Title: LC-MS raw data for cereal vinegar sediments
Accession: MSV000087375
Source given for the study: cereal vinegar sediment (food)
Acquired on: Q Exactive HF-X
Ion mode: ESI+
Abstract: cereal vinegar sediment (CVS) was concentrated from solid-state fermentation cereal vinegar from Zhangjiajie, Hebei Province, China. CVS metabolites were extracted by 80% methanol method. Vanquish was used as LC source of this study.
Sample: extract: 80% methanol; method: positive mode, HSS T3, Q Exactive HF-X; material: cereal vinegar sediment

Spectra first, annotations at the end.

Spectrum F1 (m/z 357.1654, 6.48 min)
(86.0972) 4.4 <C5H12N+>, (96.0451) 21.5 <C5H6NO+>, (102.0556) 4.1 <C4H8NO2+>, (147.0920) 4.3 <C9H11N2+>, (150.0918) 19.6 <C9H12NO+>, (159.0901) 5.9, (164.1075) 4.7 <C10H14NO+ (C6H11NO6 lost)>, (173.0927) 8.6 <C7H13N2O3+ (C9H12O4 lost)>, (177.1028) 14.1 <C10H13N2O+ (C6H12O6 lost)>, (180.1026) 5.3 <C10H14NO2+ (C6H11NO5 lost)>, (182.1182) 15.8 <C10H16NO2+ (C6H9NO5 lost)>, (195.1132) 30.2 <C10H15N2O2+ (C6H10O5 lost)>, (198.1128) 11.5 <C10H16NO3+ (C6H9NO4 lost)>, (210.1130) 6.9 <C11H16NO3+ (C5H9NO4 lost)>, (213.1238) 16.0 <C10H17N2O3+ (C6H8O4 lost)>, (231.1136) 6.2 <C13H15N2O2+ (C3H10O5 lost)>, (263.1759) 4.3, (266.1268) 5.9, (273.1243) 5.3 <C15H17N2O3+ (CH8O4 lost)>, (291.1349) 13.7 <C15H19N2O4+ (CH6O3 lost)>, (291.1716) 4.1, (293.1505) 100.0 <C15H21N2O4+ (CH2O2 + H2O lost)>, (294.1537) 4.9, (309.1448) 4.2 <C15H21N2O5+ (CH4O2 lost)>, (309.1815) 22.5, (321.1453) 4.9 <C16H21N2O5+ (2 H2O lost)>, (339.1552) 31.6 <C16H23N2O6+ (H2O lost)>, (339.1939) 7.4
Spectrum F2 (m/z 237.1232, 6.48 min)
(70.0659) 28.7 <C4H8N+ (C8H9NO3 lost)>, (112.0762) 15.9 <C6H10NO+ (C6H7NO2 lost)>, (120.0812) 48.2 <C8H10N+ (C4H7NO3 lost)>, (151.1232) 8.3 <C9H15N2+ (C3H2O3 lost)>, (166.0867) 100.0 <C9H12NO2+ (C3H5NO lost)>, (177.1028) 5.8 <C10H13N2O+ (C2H4O2 lost)>, (178.0867) 22.3 <C10H12NO2+ (C2H5NO lost)>, (179.0705) 4.9 <C10H11O3+ (C2H6N2 lost)>, (191.1185) 5.1 <C11H15N2O+ (CH2O2 lost)>, (192.0666) 5.2 <C10H10NO3+ (C2H7N lost)>, (192.1027) 7.2 <C11H14NO2+ (CH3NO lost)>, (209.1290) 50.6 <C11H17N2O2+ (CO lost)>, (237.1271) 21.6 <C12H17N2O3+ (precursor)>
Spectrum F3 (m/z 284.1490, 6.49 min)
(70.0659) 9.2 <C4H8N+>, (72.0816) 5.4 <C4H10N+>, (86.0971) 7.1 <C5H12N+ (C9H10O5 lost)>, (97.0292) 9.1 <C5H5O2+ (C9H17NO3 lost)>, (105.0704) 6.5 <C8H9+ (C6H13NO5 lost)>, (111.0448) 4.8 <C6H7O2+ (C8H15NO3 lost)>, (114.0555) 78.4 <C5H8NO2+ (C9H14O3 lost)>, (121.0655) 4.4 <C8H9O+ (C6H13NO4 lost)>, (126.0919) 10.4 <C7H12NO+ (C7H10O4 lost)>, (134.0970) 9.4 <C9H12N+ (C5H10O5 lost)>, (137.0602) 7.9 <C8H9O2+ (C6H13NO3 lost)>, (153.0551) 34.6 <C8H9O3+ (C6H13NO2 lost)>, (155.0342) 8.1 <C7H7O4+ (C7H15NO lost)>, (162.0918) 83.6 <C10H12NO+ (C4H10O4 lost)>, (194.0813) 4.0 <C10H12NO3+ (C4H10O2 lost)>, (222.1132) 66.9 <C12H16NO3+ (C2H6O2 lost)>, (225.0764) 100.0 <C11H13O5+ (C3H9N lost)>, (238.1176) 5.6, (248.1285) 6.9 <C14H18NO3+ (2 H2O lost)>, (266.1049) 4.4, (266.1391) 56.3 <C14H20NO4+ (H2O lost)>, (267.1368) 5.0, (284.1507) 39.0 <C14H22NO5+ (precursor)>
Spectrum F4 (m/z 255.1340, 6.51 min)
(70.0659) 22.4 <C4H8N+ (C8H11NO4 lost)>, (72.0816) 8.0 <C4H10N+ (C8H9NO4 lost)>, (84.0814) 7.1 <C5H10N+ (C7H9NO4 lost)>, (86.0972) 6.0 <C5H12N+ (C7H7NO4 lost)>, (98.0605) 5.2 <C5H8NO+ (C7H11NO3 lost)>, (110.0971) 20.5 <C7H12N+ (C5H7NO4 lost)>, (112.0764) 7.5 <C6H10NO+ (C6H9NO3 lost)>, (130.0876) 5.9 <C6H12NO2+ (C6H7NO2 lost)>, (135.0923) 9.1 <C8H11N2+ (C4H8O4 lost)>, (149.1079) 6.0 <C9H13N2+ (C3H6O4 lost)>, (165.1024) 9.2 <C9H13N2O+ (C3H6O3 lost)>, (177.1027) 44.8 <C10H13N2O+ (C2H6O3 lost)>, (184.1188) 10.1, (185.0927) 49.2 <C8H13N2O3+ (C4H6O lost)>, (185.1181) 6.0 <C10H17O3+ (C2H2N2O lost)>, (191.0817) 5.0 <C10H11N2O2+ (C2H8O2 lost)>, (191.1183) 5.3 <C11H15N2O+ (CH2O2 + H2O lost)>, (195.0802) 8.2, (195.1132) 34.9 <C10H15N2O2+ (C2H4O2 lost)>, (195.1772) 5.7, (209.0940) 5.2, (209.1290) 86.4 <C11H17N2O2+ (CH2O2 lost)>, (213.1228) 5.4, (219.1137) 9.7 <C12H15N2O2+ (2 H2O lost)>, (237.0909) 7.1, (237.1240) 71.1 <C12H17N2O3+ (H2O lost)>, (238.1071) 6.2, (255.1352) 100.0 <C12H19N2O4+ (precursor)>
Spectrum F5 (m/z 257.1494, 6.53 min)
(102.0920) 6.1 <C5H12NO+ (C7H9NO3 lost)>, (130.0867) 32.2 <C6H12NO2+ (C6H9NO2 lost)>, (144.1023) 7.8 <C7H14NO2+ (C5H7NO2 lost)>, (150.1155) 6.0, (163.1235) 6.4 <C10H15N2+ (C2H6O4 lost)>, (175.1237) 5.8 <C11H15N2+ (CH6O4 lost)>, (177.1029) 10.7 <C10H13N2O+ (C2H8O3 lost)>, (179.1185) 95.3 <C10H15N2O+ (C2H6O3 lost)>, (193.1343) 13.1 <C11H17N2O+ (CH2O2 + H2O lost)>, (203.1184) 22.1 <C12H15N2O+ (3 H2O lost)>, (209.1291) 10.1 <C11H17N2O2+ (CH4O2 lost)>, (221.1292) 100.0 <C12H17N2O2+ (2 H2O lost)>, (239.1398) 31.1 <C12H19N2O3+ (H2O lost)>, (257.1505) 26.1 <C12H21N2O4+ (precursor)>
Spectrum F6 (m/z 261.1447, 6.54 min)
(56.0503) 7.2 <C3H6N+>, (70.0659) 10.4 <C4H8N+ (C7H13NO5 lost)>, (72.0816) 19.9 <C4H10N+ (C7H11NO5 lost)>, (74.0609) 21.3 <C3H8NO+ (C8H13NO4 lost)>, (81.0342) 6.0 <C5H5O+ (C6H16N2O4 lost)>, (84.0453) 4.1 <C4H6NO+ (C7H15NO4 lost)>, (86.0972) 100.0 <C5H12N+ (C6H9NO5 lost)>, (96.0452) 6.8 <C5H6NO+ (C6H15NO4 lost)>, (102.0556) 42.6 <C4H8NO2+ (C7H13NO3 lost)>, (107.0496) 4.1 <C7H7O+ (C4H14N2O4 lost)>, (116.0711) 6.0 <C5H10NO2+ (C6H11NO3 lost)>, (118.0868) 11.5 <C5H12NO2+ (C6H9NO3 lost)>, (132.1023) 34.1 <C6H14NO2+ (C5H7NO3 lost)>, (138.0553) 17.5 <C7H8NO2+ (C4H13NO3 lost)>, (144.0667) 4.8 <C6H10NO3+ (C5H11NO2 lost)>, (144.1023) 27.1 <C7H14NO2+ (C4H7NO3 lost)>, (147.0923) 5.9 <C9H11N2+ (C2H10O5 lost)>, (148.0609) 13.9 <C5H10NO4+ (C6H11NO lost)>, (169.1341) 24.9 <C9H17N2O+ (C2H4O4 lost)>, (175.0188) 10.4, (190.0296) 6.3, (197.1288) 7.8 <C10H17N2O2+ (CH2O2 + H2O lost)>, (215.1184) 4.2, (215.1396) 50.4 <C10H19N2O3+ (CH2O2 lost)>, (234.0769) 6.3, (243.1167) 6.6, (244.1089) 6.3
Spectrum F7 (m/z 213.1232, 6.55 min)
(61.0292) 1.9 <C2H5O2+ (C8H12N2O lost)>, (70.0659) 9.0 <C4H8N+ (C6H9NO3 lost)>, (116.0711) 2.5 <C5H10NO2+ (C5H7NO lost)>, (135.0921) 22.2 <C8H11N2+ (C2H6O3 lost)>, (149.1077) 8.2 <C9H13N2+ (CH2O2 + H2O lost)>, (151.0871) 3.2 <C8H11N2O+ (C2H6O2 lost)>, (165.1027) 3.6 <C9H13N2O+ (CH4O2 lost)>, (177.1027) 44.8 <C10H13N2O+ (2 H2O lost)>, (195.1132) 37.2 <C10H15N2O2+ (H2O lost)>, (213.1238) 100.0 <C10H17N2O3+ (precursor)>
Spectrum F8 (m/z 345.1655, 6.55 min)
(70.0659) 22.4 <C4H8N+>, (72.0816) 37.1 <C4H10N+>, (85.0291) 7.6 <C4H5O2+>, (86.0972) 100.0 <C5H12N+>, (97.0291) 32.0 <C5H5O2+>, (98.0607) 9.1 <C5H8NO+>, (143.1183) 12.9 <C7H15N2O+>, (157.0976) 9.7 <C7H13N2O2+ (C8H12O5 lost)>, (164.0709) 13.0 <C9H10NO2+ (C6H15NO5 lost)>, (171.1133) 21.1 <C8H15N2O2+ (C7H10O5 lost)>, (182.0819) 7.6 <C9H12NO3+ (C6H13NO4 lost)>, (183.1134) 27.1 <C9H15N2O2+ (C6H10O5 lost)>, (189.1238) 11.6 <C8H17N2O3+ (C7H8O4 lost)>, (194.0813) 9.2 <C10H12NO3+ (C5H13NO4 lost)>, (201.1239) 63.1 <C9H17N2O3+ (C6H8O4 lost)>, (206.0818) 11.6, (211.1084) 10.8 <C10H15N2O3+ (C5H10O4 lost)>, (213.1242) 14.5 <C10H17N2O3+ (C5H8O4 lost)>, (224.0924) 17.6 <C11H14NO4+ (C4H11NO3 lost)>, (225.1235) 14.0 <C11H17N2O3+ (C4H8O4 lost)>, (242.1027) 16.2 <C11H16NO5+ (C4H9NO2 lost)>, (256.1293) 12.7, (263.1393) 10.1 <C14H19N2O3+ (CH6O4 lost)>, (267.1338) 17.0, (291.1361) 7.7 <C15H19N2O4+ (3 H2O lost)>, (297.1449) 7.7 <C14H21N2O5+ (CH4O2 lost)>, (309.1447) 20.8 <C15H21N2O5+ (2 H2O lost)>, (327.1919) 13.3
Spectrum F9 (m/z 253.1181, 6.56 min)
(123.0923) 4.7 <C7H11N2+ (C5H6O4 lost)>, (137.0712) 10.9 <C7H9N2O+ (C5H8O3 lost)>, (143.0020) 4.0, (147.0920) 27.6 <C9H11N2+ (C3H6O4 lost)>, (149.0714) 21.4 <C8H9N2O+ (C4H8O3 lost)>, (151.0870) 25.7 <C8H11N2O+ (C4H6O3 lost)>, (165.1027) 19.9 <C9H13N2O+ (C3H4O3 lost)>, (175.0871) 68.2 <C10H11N2O+ (C2H6O3 lost)>, (183.1133) 27.2 <C9H15N2O2+ (C3H2O2 lost)>, (193.0976) 100.0 <C10H13N2O2+ (C2H4O2 lost)>, (193.1703) 23.2, (194.1008) 4.1, (211.1084) 11.2 <C10H15N2O3+ (C2H2O lost)>, (235.1080) 9.1 <C12H15N2O3+ (H2O lost)>, (253.1198) 86.6 <C12H17N2O4+ (precursor)>
Spectrum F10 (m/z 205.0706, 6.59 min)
(57.0343) 5.7 <C3H5O+ (C5H8O5 lost)>, (61.0292) 11.0 <C2H5O2+ (C6H8O4 lost)>, (69.0343) 55.3 <C4H5O+ (C4H8O5 lost)>, (71.0499) 5.0 <C4H7O+ (C4H6O5 lost)>, (73.0293) 4.1 <C3H5O2+ (C5H8O4 lost)>, (81.0342) 31.4 <C5H5O+ (C3H8O5 lost)>, (85.0291) 100.0 <C4H5O2+ (C4H8O4 lost)>, (97.0291) 32.9 <C5H5O2+ (C3H8O4 lost)>, (99.0447) 15.3 <C5H7O2+ (C3H6O4 lost)>, (103.0397) 4.5 <C4H7O3+ (C4H6O3 lost)>, (109.0290) 34.8 <C6H5O2+ (C2H8O4 lost)>, (121.0653) 4.1, (127.0395) 47.8 <C6H7O3+ (C2H6O3 lost)>, (145.0500) 5.2 <C6H9O4+ (C2H4O2 lost)>, (164.1074) 11.0, (181.9934) 11.0, (187.0604) 8.6 <C8H11O5+ (H2O lost)>, (205.0701) 17.7 <C8H13O6+ (precursor)>
Spectrum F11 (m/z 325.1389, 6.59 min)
(69.0707) 9.4 <C5H9+>, (70.0659) 4.8 <C4H8N+>, (88.0400) 9.7 <C3H6NO2+>, (96.0450) 75.0 <C5H6NO+>, (134.0452) 20.2 <C4H8NO4+ (C11H13NO2 lost)>, (325.1403) 100.0 <C15H21N2O6+ (precursor)>
Spectrum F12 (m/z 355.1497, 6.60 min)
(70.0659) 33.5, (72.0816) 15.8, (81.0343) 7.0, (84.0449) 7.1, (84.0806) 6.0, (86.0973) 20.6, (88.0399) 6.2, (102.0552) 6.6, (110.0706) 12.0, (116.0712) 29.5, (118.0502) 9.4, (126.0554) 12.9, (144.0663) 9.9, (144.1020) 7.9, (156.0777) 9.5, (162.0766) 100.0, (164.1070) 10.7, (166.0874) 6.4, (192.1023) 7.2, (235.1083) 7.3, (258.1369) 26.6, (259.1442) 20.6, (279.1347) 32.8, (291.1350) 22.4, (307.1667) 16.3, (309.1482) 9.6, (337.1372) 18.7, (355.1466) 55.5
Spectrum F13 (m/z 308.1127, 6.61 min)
(69.0343) 4.8 <C4H5O+>, (70.0659) 9.1 <C4H8N+>, (97.0290) 5.2 <C5H5O2+>, (145.0287) 8.3 <C9H5O2+ (C6H13NO4 lost)>, (150.0917) 29.2 <C9H12NO+ (C6H6O5 lost)>, (177.0551) 100.0 <C10H9O3+ (C5H9NO3 lost)>, (178.0992) 4.0, (218.0821) 4.0 <C12H12NO3+ (C3H6O3 lost)>, (290.1034) 5.5 <C15H16NO5+ (H2O lost)>, (290.1423) 5.4, (308.1154) 23.4 <C15H18NO6+ (precursor)>
Spectrum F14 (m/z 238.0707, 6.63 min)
(84.0451) 11.0 <C4H6NO+ (C7H6O4 lost)>, (109.0290) 18.3 <C6H5O2+ (C5H7NO3 lost)>, (114.0555) 33.0 <C5H8NO2+ (C6H4O3 lost)>, (120.0813) 4.4 <C8H10N+ (C3H2O5 lost)>, (142.0502) 100.0 <C6H8NO3+ (C5H4O2 lost)>, (164.0710) 20.9 <C9H10NO2+ (C2H2O3 lost)>, (174.1284) 6.6, (192.0660) 15.2 <C10H10NO3+ (CH2O2 lost)>, (192.1024) 6.7, (192.1390) 17.0, (193.0862) 40.9, (215.0135) 8.4, (220.0609) 5.2 <C11H10NO4+ (H2O lost)>, (220.0972) 6.0, (220.1335) 4.8, (233.0242) 4.9, (238.0714) 16.0 <C11H12NO5+ (precursor)>
Spectrum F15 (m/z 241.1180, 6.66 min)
(70.0659) 6.4 <C4H8N+ (C7H9NO4 lost)>, (72.0815) 4.6 <C4H10N+ (C7H7NO4 lost)>, (74.0244) 12.9 <C2H4NO2+ (C9H13NO2 lost)>, (84.0451) 63.4 <C4H6NO+ (C7H11NO3 lost)>, (84.0814) 6.0 <C5H10N+ (C6H7NO4 lost)>, (113.0601) 5.9 <C6H9O2+ (C5H8N2O2 lost)>, (121.0765) 7.9 <C7H9N2+ (C4H8O4 lost)>, (125.0714) 4.3 <C6H9N2O+ (C5H8O3 lost)>, (129.0662) 23.3 <C5H9N2O2+ (C6H8O2 lost)>, (130.0866) 59.5 <C6H12NO2+ (C5H5NO2 lost)>, (135.0920) 13.8 <C8H11N2+ (C3H6O4 lost)>, (139.0504) 4.5 <C6H7N2O2+ (C5H10O2 lost)>, (145.0763) 4.5 <C9H9N2+ (C2H8O4 lost)>, (151.0869) 17.9 <C8H11N2O+ (C3H6O3 lost)>, (153.1025) 4.8 <C8H13N2O+ (C3H4O3 lost)>, (163.0869) 100.0 <C9H11N2O+ (C2H6O3 lost)>, (163.1227) 17.9, (177.1027) 8.1 <C10H13N2O+ (CH2O2 + H2O lost)>, (177.1390) 4.5, (181.0975) 56.4 <C9H13N2O2+ (C2H4O2 lost)>, (195.1131) 13.0 <C10H15N2O2+ (CH2O2 lost)>, (199.1080) 18.0 <C9H15N2O3+ (C2H2O lost)>, (205.1340) 26.6, (223.1090) 56.2 <C11H15N2O3+ (H2O lost)>, (223.1447) 33.1, (241.1200) 78.5 <C11H17N2O4+ (precursor)>
Spectrum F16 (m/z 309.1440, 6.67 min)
(69.0343) 4.7 <C4H5O+>, (70.0659) 5.3 <C4H8N+>, (97.0291) 4.7 <C5H5O2+>, (145.0289) 8.9 <C9H5O2+ (C6H16N2O3 lost)>, (147.0919) 6.8 <C9H11N2+ (C6H10O5 lost)>, (150.0916) 19.5 <C9H12NO+ (C6H9NO4 lost)>, (163.0871) 5.1 <C9H11N2O+ (C6H10O4 lost)>, (177.0550) 100.0 <C10H9O3+ (C5H12N2O2 lost)>, (178.0587) 4.2, (291.1364) 4.5 <C15H19N2O4+ (H2O lost)>, (292.1285) 4.9, (309.1472) 27.8 <C15H21N2O5+ (precursor)>
Spectrum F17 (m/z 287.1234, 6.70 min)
(70.0659) 7.8 <C4H8N+>, (81.0342) 100.0 <C5H5O+>, (130.0867) 4.8 <C6H12NO2+ (C6H7NO4 lost)>, (144.1023) 7.0 <C7H14NO2+ (C5H5NO4 lost)>, (195.1131) 5.0 <C10H15N2O2+ (C2H4O4 lost)>
Spectrum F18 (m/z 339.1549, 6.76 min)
(69.0707) 4.3 <C5H9+>, (84.0452) 6.0 <C4H6NO+>, (96.0451) 39.2 <C5H6NO+>, (97.0655) 3.1 <C6H9O+>, (102.0556) 5.9 <C4H8NO2+>, (130.0504) 9.8 <C5H8NO3+>, (148.0608) 11.8 <C5H10NO4+ (C11H13NO2 lost)>, (184.0607) 1.6 <C8H10NO4+ (C8H13NO2 lost)>, (293.1505) 3.8 <C15H21N2O4+ (CH2O2 lost)>, (339.1558) 100.0 <C16H23N2O6+ (precursor)>
Spectrum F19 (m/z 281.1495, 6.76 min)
(69.0707) 6.1 <C5H9+>, (88.0400) 2.9 <C3H6NO2+ (C11H15NO2 lost)>, (90.0556) 19.0 <C3H8NO2+ (C11H13NO2 lost)>, (96.0450) 51.7 <C5H6NO+ (C9H15NO3 lost)>, (98.0607) 2.5 <C5H8NO+ (C9H13NO3 lost)>, (140.1073) 2.9 <C8H14NO+ (C6H7NO3 lost)>, (235.1449) 4.0 <C13H19N2O2+ (CH2O2 lost)>, (281.1503) 100.0 <C14H21N2O4+ (precursor)>
Spectrum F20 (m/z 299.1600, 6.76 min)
(70.0659) 2.4 <C4H8N+>, (116.0712) 2.3 <C5H10NO2+ (C9H13NO3 lost)>, (183.0925) 3.0 <C12H11N2+ (C2H12O5 lost)>, (203.1185) 3.2 <C12H15N2O+ (C2H8O4 lost)>, (212.1160) 4.7 <C10H16N2O3+•>, (213.1240) 46.0 <C10H17N2O3+ (C4H6O2 lost)>, (221.1293) 2.2 <C12H17N2O2+ (C2H6O3 lost)>, (245.1290) 6.6 <C14H17N2O2+ (3 H2O lost)>, (263.1394) 7.0 <C14H19N2O3+ (2 H2O lost)>, (281.1504) 11.9 <C14H21N2O4+ (H2O lost)>, (299.1614) 100.0 <C14H23N2O5+ (precursor)>
Spectrum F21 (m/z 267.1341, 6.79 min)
(69.0707) 1.9 <C5H9+ (C8H10N2O4 lost)>, (70.0659) 3.4 <C4H8N+ (C9H11NO4 lost)>, (72.0816) 1.8 <C4H10N+ (C9H9NO4 lost)>, (74.0609) 1.3 <C3H8NO+ (C10H11NO3 lost)>, (76.0401) 1.8 <C2H6NO2+ (C11H13NO2 lost)>, (84.0817) 1.3 <C5H10N+ (C8H9NO4 lost)>, (86.0606) 1.4 <C4H8NO+ (C9H11NO3 lost)>, (86.0972) 2.3 <C5H12N+ (C8H7NO4 lost)>, (96.0452) 12.7 <C5H6NO+ (C8H13NO3 lost)>, (108.0450) 2.0 <C6H6NO+ (C7H13NO3 lost)>, (110.0714) 1.9, (120.0813) 5.9 <C8H10N+ (C5H9NO4 lost)>, (121.0849) 4.0, (122.0606) 1.1 <C7H8NO+ (C6H11NO3 lost)>, (122.0882) 1.6, (126.0553) 1.1 <C6H8NO2+ (C7H11NO2 lost)>, (137.0604) 2.1 <C8H9O2+ (C5H10N2O2 lost)>, (154.0502) 2.4 <C7H8NO3+ (C6H11NO lost)>, (156.0776) 1.1, (168.0657) 2.8 <C8H10NO3+ (C5H9NO lost)>, (177.1029) 3.3 <C10H13N2O+ (C3H6O3 lost)>, (221.0932) 1.1 <C11H13N2O3+ (C2H6O lost)>, (221.1290) 24.0 <C12H17N2O2+ (CH2O2 lost)>, (222.1609) 7.0, (249.0898) 1.2, (249.1248) 2.1 <C13H17N2O3+ (H2O lost)>, (250.1086) 1.5 <C13H16NO4+ (NH3 lost)>, (267.1349) 100.0 <C13H19N2O4+ (precursor)>
Spectrum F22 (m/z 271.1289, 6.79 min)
(70.0659) 14.1 <C4H8N+>, (72.0817) 11.2 <C4H10N+ (C8H9NO5 lost)>, (84.0818) 5.9 <C5H10N+ (C7H9NO5 lost)>, (86.0972) 14.2 <C5H12N+ (C7H7NO5 lost)>, (110.0717) 5.0, (112.0762) 13.2 <C6H10NO+ (C6H9NO4 lost)>, (126.0553) 6.1 <C6H8NO2+ (C6H11NO3 lost)>, (126.0922) 6.3 <C7H12NO+ (C5H7NO4 lost)>, (135.0922) 29.9 <C8H11N2+ (C4H8O5 lost)>, (144.1023) 25.2 <C7H14NO2+ (C5H5NO3 lost)>, (147.0928) 6.4 <C9H11N2+ (C3H8O5 lost)>, (148.0193) 6.3, (151.0870) 39.5 <C8H11N2O+ (C4H8O4 lost)>, (154.0866) 7.4 <C8H12NO2+ (C4H7NO3 lost)>, (163.0870) 54.9 <C9H11N2O+ (C3H8O4 lost)>, (175.0873) 12.5 <C10H11N2O+ (C2H8O4 lost)>, (181.0978) 100.0 <C9H13N2O2+ (C3H6O3 lost)>, (187.0756) 7.2, (193.0977) 29.9 <C10H13N2O2+ (C2H6O3 lost)>, (211.1077) 14.7 <C10H15N2O3+ (C2H4O2 lost)>, (215.0711) 7.9, (225.1248) 10.7 <C11H17N2O3+ (CH2O2 lost)>, (225.1586) 6.0, (243.0717) 6.0, (248.0721) 7.0, (253.0938) 5.1, (253.1191) 32.0 <C12H17N2O4+ (H2O lost)>, (254.1060) 6.3

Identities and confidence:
F1 (357.1654): Composition C16H25N2O7+; not identified further. Estimated probability 0.99.
F2 (237.1232): Composition C12H17N2O3+; not identified further. Co-elutes with F4, which gives this ion as a fragment: possibly formed in the source.
F3 (284.1490): Composition C14H22NO5+; not identified further.
F4 (255.1340): Likely formula C12H18N2O4 ([M+H]+, ion C12H19N2O4+). Estimated probability 0.83.
F5 (257.1494): Likely formula C12H20N2O4 ([M+H]+, ion C12H21N2O4+).
Ranked candidates for C12H20N2O4 [M+H]+: 4-[5-(3,4-dihydroxybutyl)pyrazin-2-yl]butane-1,2-diol, OCC(O)CCc1cnc(CCC(O)CO)cn1: 0.08; CCCCc1cnc(C(O)C(O)C(O)CO)cn1 (in silico): 0.05; not listed: 0.87
F6 (261.1447): Likely formula C11H20N2O5 ([M+H]+, ion C11H21N2O5+). Estimated probability 0.99.
F7 (213.1232): Composition C10H17N2O3+; not identified further. Class: Diazines. Possibly formed in the source.
F8 (345.1655): Composition C15H25N2O7+; not identified further.
F9 (253.1181): Composition C12H17N2O4+; not identified further.
F10 (205.0706): Composition C8H13O6+; not identified further.
F11 (325.1389): Composition C15H21N2O6+; not identified further. Class: Carboxylic acids and derivatives. Estimated probability 1.00.
F12 (355.1497): Unassigned.
F13 (308.1127): Composition C15H18NO6+; not identified further.
F14 (238.0707): Composition C11H12NO5+; not identified further. Class: Carboxylic acids and derivatives. Possibly formed in the source.
F15 (241.1180): Likely formula C11H16N2O4 ([M+H]+, ion C11H17N2O4+).
F16 (309.1440): Likely formula C15H20N2O5 ([M+H]+, ion C15H21N2O5+).
F17 (287.1234): Composition C12H19N2O6+; not identified further.
F18 (339.1549): Likely formula C16H22N2O6 ([M+H]+, ion C16H23N2O6+).
F19 (281.1495): Ion formula probably C14H21N2O4+.
F20 (299.1600): Composition C14H23N2O5+; not identified further. Estimated probability 0.99.
F21 (267.1341): Ion formula probably C13H19N2O4+. Class: Carboxylic acids and derivatives. Estimated probability 0.88.
F22 (271.1289): Likely formula C12H18N2O5 ([M+H]+, ion C12H19N2O5+). Estimated probability 0.86.
